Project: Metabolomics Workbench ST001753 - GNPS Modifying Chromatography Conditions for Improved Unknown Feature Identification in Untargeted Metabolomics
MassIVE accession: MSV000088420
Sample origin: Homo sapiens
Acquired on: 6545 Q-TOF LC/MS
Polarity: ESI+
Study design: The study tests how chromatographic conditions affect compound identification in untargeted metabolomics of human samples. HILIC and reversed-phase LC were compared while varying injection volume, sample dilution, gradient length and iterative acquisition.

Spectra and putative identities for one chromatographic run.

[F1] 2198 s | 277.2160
43.054 = 44% "C3H7+", 55.055 = 52% "C4H7+", 67.053 = 29% "C5H7+", 71.086 = 49% "C5H11+", 79.055 = 50% "C6H7+", 81.070 = 71% "C6H9+", 89.060 = 32%, 91.054 = 43% "C7H7+", 93.070 = 100% "C7H9+", 95.085 = 50% "C7H11+", 107.086 = 64% "C8H11+", 109.101 = 33% "C8H13+", 121.101 = 78% "C9H13+", 135.116 = 81% "C10H15+", 147.116 = 43% "C11H15+", 161.133 = 33% "C12H17+", 163.111 = 44% "C11H15O+", 277.214 = 32% "C18H29O2+ (precursor)"
What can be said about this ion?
Composition C18H29O2+; not identified further.

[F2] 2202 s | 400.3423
60.081 = 18% "C3H10N+", 85.029 = 100% "C4H5O2+", 144.101 = 3%, 239.236 = 4% "C16H31O+", 341.268 = 12% "C20H37O4+", 400.341 = 79% "C23H46NO4+ (precursor)"
What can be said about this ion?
Composition C23H46NO4+; not identified further.

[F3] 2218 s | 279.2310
43.019 = 22% "C2H3O+", 55.054 = 21% "C4H7+", 57.070 = 65% "C4H9+", 67.055 = 88% "C5H7+", 69.071 = 21% "C5H9+", 79.054 = 46% "C6H7+", 81.070 = 92% "C6H9+", 83.086 = 23% "C6H11+", 95.086 = 70% "C7H11+", 97.063 = 26%, 97.099 = 15%, 107.086 = 29% "C8H11+", 121.103 = 39%, 135.112 = 13%, 147.115 = 21%, 149.022 = 57%, 161.131 = 28%, 219.173 = 100% "C15H23O+"
Annotation?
Composition C18H31O2+; not identified further.

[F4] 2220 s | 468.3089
60.081 = 3%, 86.096 = 7% "C5H12N+", 104.107 = 100% "C5H14NO+", 124.999 = 2%, 184.073 = 98% "C5H15NO4P+", 185.075 = 3%, 258.108 = 3%, 285.240 = 2%, 450.296 = 15% "C22H45NO6P+", 468.307 = 55% "C22H47NO7P+ (precursor)"
What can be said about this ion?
LPC 14:0, C22H46NO7P, [M+H]+; lysophosphatidylcholine by its class-specific fragments.

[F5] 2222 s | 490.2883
86.096 = 11% "C5H12N+", 104.107 = 100% "C5H14NO+", 146.981 = 6% "C2H5NaO4P+", 285.241 = 3% "C17H33O3+", 431.216 = 88% "C19H37NaO7P+", 432.217 = 6%, 490.289 = 40% "C22H46NNaO7P+ (precursor)"
Which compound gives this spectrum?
[M+Na]+ of LPC 14:0, C22H46NO7P; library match, given at the level the spectrum supports.

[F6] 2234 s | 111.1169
40.970 = 2%, 41.039 = 100% "C3H5+", 43.055 = 12% "C3H7+", 54.946 = 2%, 55.055 = 37% "C4H7+", 69.070 = 33% "C5H9+", 69.935 = 2%, 94.029 = 3%
Annotation?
Composition C8H15+; not identified further.

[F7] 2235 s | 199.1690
41.039 = 11% "C3H5+", 43.055 = 34% "C3H7+", 55.055 = 25% "C4H7+", 57.071 = 3%, 69.070 = 100% "C5H9+", 71.049 = 5% "C4H7O+", 83.086 = 4% "C6H11+", 95.086 = 2%, 111.116 = 9% "C8H15+"
Annotation?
Composition C12H23O2+; not identified further.
Chance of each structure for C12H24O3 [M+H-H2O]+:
  CC(C)C(=O)OCC(C)(C)C(O)C(C)C: 11%
  other: 89%

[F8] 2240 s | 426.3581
60.081 = 18% "C3H10N+", 83.086 = 2%, 85.029 = 74% "C4H5O2+", 97.101 = 2%, 144.101 = 3%, 265.254 = 2%, 367.284 = 6% "C22H39O4+", 426.357 = 100% "C25H48NO4+ (precursor)"
What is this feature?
Composition C25H48NO4+; not identified further.

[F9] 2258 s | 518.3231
60.081 = 3%, 86.096 = 11% "C5H12N+", 104.107 = 100% "C5H14NO+", 105.110 = 2%, 124.999 = 2%, 184.073 = 97% "C5H15NO4P+", 185.075 = 3%, 258.108 = 3%, 500.311 = 14% "C26H47NO6P+", 518.323 = 84% "C26H49NO7P+ (precursor)"
Best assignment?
[M+H]+ of LPC 18:3, C26H48NO7P (rule-based lipid annotation).

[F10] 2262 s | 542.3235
86.096 = 6% "C5H12N+", 104.107 = 100% "C5H14NO+", 105.110 = 2%, 184.073 = 91% "C5H15NO4P+", 185.077 = 3%, 524.312 = 16% "C28H47NO6P+", 525.317 = 2%, 542.323 = 90% "C28H49NO7P+ (precursor)"
What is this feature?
Level 3: LPC 20:5 | C28H48NO7P | [M+H]+.

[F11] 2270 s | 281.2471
55.055 = 48% "C4H7+", 67.054 = 21% "C5H7+", 69.070 = 40% "C5H9+", 71.085 = 21% "C5H11+", 73.047 = 30%, 81.070 = 71% "C6H9+", 83.049 = 26% "C5H7O+", 83.085 = 94% "C6H11+", 93.070 = 42% "C7H9+", 95.086 = 100% "C7H11+", 97.102 = 45% "C7H13+", 109.102 = 40% "C8H13+", 121.100 = 47% "C9H13+", 123.079 = 19%, 125.133 = 24% "C9H17+", 147.116 = 24% "C11H15+", 245.223 = 22%, 265.020 = 55%
What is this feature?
Composition C18H33O2+; not identified further.
Chance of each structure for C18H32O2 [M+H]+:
  18-methyl-1-oxacyclooctadec-13-en-2-one, CC1CCCC=CCCCCCCCCCCC(=O)O1: 6%
  17-ethyl-1-oxacycloheptadec-11-en-2-one, CCC1CCCCC=CCCCCCCCCC(=O)O1: 6%
  other: 88%

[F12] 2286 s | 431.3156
97.065 = 58% "C6H9O+", 109.065 = 10%, 109.101 = 10% "C8H13+", 121.100 = 9% "C9H13+", 147.116 = 7% "C11H15+", 163.110 = 10% "C11H15O+", 177.127 = 31% "C12H17O+", 211.148 = 9% "C16H19+", 215.142 = 8% "C15H19O+", 229.158 = 7% "C16H21O+", 269.189 = 23% "C19H25O+", 297.219 = 14% "C21H29O+", 367.297 = 26% "C26H39O+", 377.282 = 24% "C27H37O+", 395.293 = 100% "C27H39O2+", 396.295 = 15%, 413.305 = 45% "C27H41O3+", 431.314 = 70% "C27H43O4+ (precursor)"
What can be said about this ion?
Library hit: C12(C)CCC3C(C(O)CC4=CC(=O)CCC43C)C1CCC2C(C)CCCC(C)C(=O)O; C27H42O4; [M+H]+.
